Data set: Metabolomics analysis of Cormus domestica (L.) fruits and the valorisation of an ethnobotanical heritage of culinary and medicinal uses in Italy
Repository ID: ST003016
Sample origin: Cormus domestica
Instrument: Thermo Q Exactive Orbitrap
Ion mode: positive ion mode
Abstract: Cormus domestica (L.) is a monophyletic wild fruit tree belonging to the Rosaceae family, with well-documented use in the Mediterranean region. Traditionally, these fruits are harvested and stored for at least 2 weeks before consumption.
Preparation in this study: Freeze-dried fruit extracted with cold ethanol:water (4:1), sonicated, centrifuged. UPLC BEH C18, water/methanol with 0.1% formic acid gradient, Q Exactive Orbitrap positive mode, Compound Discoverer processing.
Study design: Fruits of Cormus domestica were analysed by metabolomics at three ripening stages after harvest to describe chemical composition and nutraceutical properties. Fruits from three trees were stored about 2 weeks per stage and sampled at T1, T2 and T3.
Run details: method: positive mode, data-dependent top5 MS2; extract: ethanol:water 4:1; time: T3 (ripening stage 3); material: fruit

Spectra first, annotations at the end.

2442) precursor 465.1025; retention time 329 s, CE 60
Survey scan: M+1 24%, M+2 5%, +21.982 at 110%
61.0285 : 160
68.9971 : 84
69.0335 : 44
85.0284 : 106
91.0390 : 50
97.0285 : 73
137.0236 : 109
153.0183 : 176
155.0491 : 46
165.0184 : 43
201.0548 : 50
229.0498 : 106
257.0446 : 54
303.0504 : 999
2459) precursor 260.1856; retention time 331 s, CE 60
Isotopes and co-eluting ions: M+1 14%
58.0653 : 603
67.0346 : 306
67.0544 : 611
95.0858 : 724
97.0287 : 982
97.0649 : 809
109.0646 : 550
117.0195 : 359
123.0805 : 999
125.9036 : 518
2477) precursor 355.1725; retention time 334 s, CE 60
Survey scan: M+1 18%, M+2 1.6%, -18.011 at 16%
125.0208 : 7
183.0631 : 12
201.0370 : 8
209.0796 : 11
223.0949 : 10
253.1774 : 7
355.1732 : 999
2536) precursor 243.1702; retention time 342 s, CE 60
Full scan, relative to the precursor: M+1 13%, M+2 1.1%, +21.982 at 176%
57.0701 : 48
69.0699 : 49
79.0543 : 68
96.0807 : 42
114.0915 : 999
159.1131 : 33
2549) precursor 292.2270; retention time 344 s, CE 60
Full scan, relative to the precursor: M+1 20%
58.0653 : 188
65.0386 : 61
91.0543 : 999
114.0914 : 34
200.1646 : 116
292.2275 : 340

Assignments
2442 (465.1025): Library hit: Hyperoside; C21H20O12; [M+H]+; O=c1c(OC2OC(CO)C(O)C(O)C2O)c(-c2ccc(O)c(O)c2)oc2cc(O)cc(O)c12. Stereochemistry is not determined. Class: Phenylpropanoids and polyketides > Flavonoids.
Peak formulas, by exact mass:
  61.0285 C2H5O2+
  68.9971 C3HO2+
  69.0335 C4H5O+
  85.0284 C4H5O2+
  91.0390 C3H7O3+
  97.0285 C5H5O2+
  137.0236 C7H5O3+
  153.0183 C7H5O4+
  155.0491 C11H7O+
  165.0184 C8H5O4+
  201.0548 C12H9O3+
  229.0498 C13H9O4+
  257.0446 C14H9O5+
  303.0504 C15H11O7+
2459 (260.1856): Ion formula probably C13H26NO4+.
Peak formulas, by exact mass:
  58.0653 C3H8N+
  67.0544 C5H7+
  95.0858 C7H11+
  97.0287 C5H5O2+
  97.0649 C6H9O+
  109.0646 C7H9O+
  123.0805 C8H11O+
2477 (355.1725): C16H28NaO7+; most likely C16H28O7 as [M+Na]+. No structure assigned.
Peak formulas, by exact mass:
  125.0208 C4H6NaO3+
  183.0631 C7H12NaO4+
  201.0370 C6H10NaO6+
  209.0796 C9H14NaO4+
  223.0949 C10H16NaO4+
  253.1774 C13H26NaO3+
  355.1732 C16H28NaO7+ precursor
2536 (243.1702): C12H23N2O3+; most likely C12H22N2O3 as [M+H]+. No structure assigned. Likely class: Fatty Acyls. Estimated probability 0.87.
Peak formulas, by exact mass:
  57.0701 C4H9+
  69.0699 C5H9+
  79.0543 C6H7+
  96.0807 C6H10N+
  114.0915 C6H12NO+
2549 (292.2270): C18H30NO2+; most likely C18H30NO2 as [M]+. No structure assigned. Likely class: Benzene and substituted derivatives. Estimated probability 0.92.
Peak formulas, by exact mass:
  58.0653 C3H8N+
  65.0386 C5H5+
  91.0543 C7H7+
  200.1646 C11H22NO2+ (C7H8 lost)
  292.2275 C18H30NO2+ precursor
Candidates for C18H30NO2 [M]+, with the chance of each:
  C[N+](C)(CCCCCCCCC(=O)O)Cc1ccccc1 (in silico): 13%
  not listed: 87%
